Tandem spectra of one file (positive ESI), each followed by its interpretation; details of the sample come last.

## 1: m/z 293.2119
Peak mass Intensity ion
1 79.055 7 C6H7+
2 81.070 10 C6H9+
3 93.070 7 C7H9+
4 95.087 5
5 100.992 5
6 105.070 5 C8H9+ loss of C10H20O3
7 121.064 6 C8H9O+ loss of C10H20O2
8 145.108 5
9 151.111 5
10 165.129 5
11 293.211 100 C18H29O3+ precursor
ID: The ion is C18H29O3+. Eluted at 6.7 min.

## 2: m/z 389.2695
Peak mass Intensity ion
1 133.102 18 C10H13+
2 145.101 55 C11H13+
3 147.117 100 C11H15+
4 159.117 22 C12H15+
5 161.132 22 C12H17+
6 171.117 17 C13H15+
7 197.133 18 C15H17+ loss of C9H20O4
8 199.149 39 C15H19+ loss of C9H18O4
9 211.149 19 C16H19+ loss of C8H18O4
10 213.164 40 C16H21+ loss of C8H16O4
11 307.243 27 C23H31+ loss of CH6O4
12 309.258 28 C23H33+ loss of CH4O4
13 325.253 84 C23H33O+ loss of CH2O2 + H2O
14 326.257 19
15 335.239 19
16 353.248 28 C24H33O2+ loss of 2 H2O
17 355.263 19
18 371.257 21 C24H35O3+ loss of H2O
ID: The ion is C24H37O4+. Likely class: Steroids and steroid derivatives. Eluted at 6.2 min.

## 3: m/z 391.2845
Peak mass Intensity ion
1 107.085 11 C8H11+
2 133.101 12 C10H13+
3 145.101 65 C11H13+
4 147.117 17 C11H15+
5 149.133 25 C11H17+
6 159.117 17 C12H15+
7 161.133 13 C12H17+
8 199.148 27 C15H19+ loss of C9H20O4
9 201.164 20 C15H21+ loss of C9H18O4
10 213.164 20 C16H21+ loss of C8H18O4
11 215.179 22 C16H23+ loss of C8H16O4
12 227.180 14 C17H23+ loss of C7H16O4
13 309.258 100 C23H33+ loss of CH6O4
14 310.261 23
15 319.242 10 C24H31+ loss of H8O4
16 337.253 21 C24H33O+ loss of 3 H2O
17 355.263 48 C24H35O2+ loss of 2 H2O
18 356.266 12
ID: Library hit: 12-Ketolithocholic acid; C24H38O4; [M+H]+; O=C1CC2C(CCC3CC(O)CCC32C)C2CCC(C(C)CCC(=O)O)C12C. Eluted at 6.1 min.

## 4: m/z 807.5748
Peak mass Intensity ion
1 357.279 14 C24H37O2+
2 358.283 4
3 415.283 100
4 416.286 28
5 417.289 4
6 433.293 14
7 434.297 4
8 608.419 4
9 608.921 4
ID: The ion is C48H80NaO8+. Eluted at 6.4 min.

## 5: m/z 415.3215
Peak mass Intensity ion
1 95.086 10 C7H11+
2 107.085 10 C8H11+
3 109.101 11 C8H13+
4 133.101 16 C10H13+
5 145.101 26 C11H13+
6 147.118 20 C11H15+
7 159.118 21
8 173.131 12 C13H17+
9 185.134 14
10 199.149 26 C15H19+
11 201.165 10
12 213.163 20 C16H21+
13 227.181 14
14 254.205 12
15 255.211 22 C19H27+ loss of C8H16O3
16 289.215 12
17 397.309 100 C27H41O2+ loss of H2O
18 398.312 25
ID: Putatively trihydroxycholestanoic acid (C27H46O5, [M+H-2H2O]+): CC(CCCC(C)C1CCC2C3C(O)CC4CC(O)CCC4(C)C3CC(O)C12C)C(=O)O. Eluted at 6.5 min.

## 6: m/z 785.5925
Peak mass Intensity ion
1 195.138 3
2 215.180 3
3 221.155 2
4 243.211 3
5 247.170 2
6 321.259 3
7 337.254 4
8 339.269 9 C24H35O+
9 340.273 2
10 355.264 11 C24H35O2+
11 356.268 4
12 357.280 100 C24H37O2+
13 358.283 27
14 359.286 4
15 373.274 6 C24H37O3+
16 374.276 2
17 375.289 3
ID: The ion is C48H81O8+. Eluted at 6.4 min.

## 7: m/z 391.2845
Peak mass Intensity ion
1 107.086 9 C8H11+
2 133.101 10 C10H13+
3 145.101 60 C11H13+
4 147.117 16 C11H15+
5 149.133 24 C11H17+
6 159.117 14 C12H15+
7 161.132 11 C12H17+
8 199.148 24 C15H19+ loss of C9H20O4
9 201.164 19 C15H21+ loss of C9H18O4
10 213.164 20 C16H21+ loss of C8H18O4
11 215.179 21 C16H23+ loss of C8H16O4
12 227.180 12 C17H23+ loss of C7H16O4
13 309.258 100 C23H33+ loss of CH6O4
14 310.261 24
15 319.242 10 C24H31+ loss of H8O4
16 337.253 23 C24H33O+ loss of 3 H2O
17 355.263 50 C24H35O2+ loss of 2 H2O
18 356.266 13
ID: [M+H]+ of 12-Ketolithocholic acid (C24H38O4); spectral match. C12CCC3CC(O)CCC3(C)C1CC(=O)C1(C)C(C(C)CCC(=O)O)CCC21. Eluted at 6.1 min.

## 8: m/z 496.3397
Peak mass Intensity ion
1 86.097 5 C5H12N+
2 104.107 22 C5H14NO+
3 125.000 6 C2H6O4P+
4 184.074 100 C5H15NO4P+
5 185.077 6
6 258.109 2
7 313.274 4 C19H37O3+ loss of C5H14NO4P
8 478.328 4 C24H49NO6P+ loss of H2O
9 496.340 14 C24H51NO7P+ precursor
ID: Fragments are those of a lysophosphatidylcholine. Mass fits LPC 16:0, C24H50NO7P, as [M+H]+. Eluted at 6.9 min.

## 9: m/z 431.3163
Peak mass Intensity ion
1 119.086 26 C9H11+
2 143.086 28 C11H11+
3 145.101 42 C11H13+
4 157.101 21 C12H13+
5 159.116 35 C12H15+
6 169.101 27 C13H13+
7 171.116 20 C13H15+
8 183.118 24
9 225.164 31 C17H21+
10 235.168 22
11 251.180 23
12 269.191 33 C19H25O+ loss of C8H18O3
13 287.199 29
14 367.302 19
15 377.283 44 C27H37O+ loss of 3 H2O
16 395.294 100 C27H39O2+ loss of 2 H2O
17 396.299 29
18 413.304 27 C27H41O3+ loss of H2O
ID: The ion is C27H43O4+. Likely class: Steroids and steroid derivatives. Eluted at 6.2 min.

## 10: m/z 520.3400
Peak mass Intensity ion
1 86.096 6 C5H12N+
2 104.107 25 C5H14NO+
3 124.999 6 C2H6O4P+
4 184.074 100 C5H15NO4P+
5 185.077 7
6 258.110 2
7 337.276 2
8 502.329 4
9 517.348 2
10 520.340 12 C26H51NO7P+ precursor
ID: lysophosphatidylcholine; LPC 18:2; C26H50NO7P; [M+H]+. Double-bond position and branching are not determined. Eluted at 6.7 min.

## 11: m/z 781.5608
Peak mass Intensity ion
1 145.101 4
2 149.133 3
3 215.180 5 C16H23+
4 309.258 60 C23H33+
5 310.262 13
6 327.269 6 C23H35O+
7 335.217 4
8 337.253 21 C24H33O+
9 338.259 8
10 355.264 77 C24H35O2+
11 356.266 20
12 357.272 3
13 371.256 2
14 373.274 100 C24H37O3+
15 374.278 22
16 375.278 4
17 391.285 36 C24H39O4+
18 392.287 11
ID: The ion is C48H77O8+. Eluted at 6.1 min.

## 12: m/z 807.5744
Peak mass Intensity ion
1 357.280 13 C24H37O2+
2 358.283 5
3 413.267 56
4 414.270 16
5 415.282 100 C24H40NaO4+
6 416.286 26
7 417.290 4
8 433.293 13
9 434.297 4
10 608.420 3
11 608.918 3
ID: The ion is C48H80NaO8+. Eluted at 6.4 min.

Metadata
Organism or sample type: Acinonyx jubatus
Acquired on: maXis
Material: feces
Method: C18 positive ESI maXis
Treatment: diet change to new meat diet
Health: healthy
Time: DAY 5
Study: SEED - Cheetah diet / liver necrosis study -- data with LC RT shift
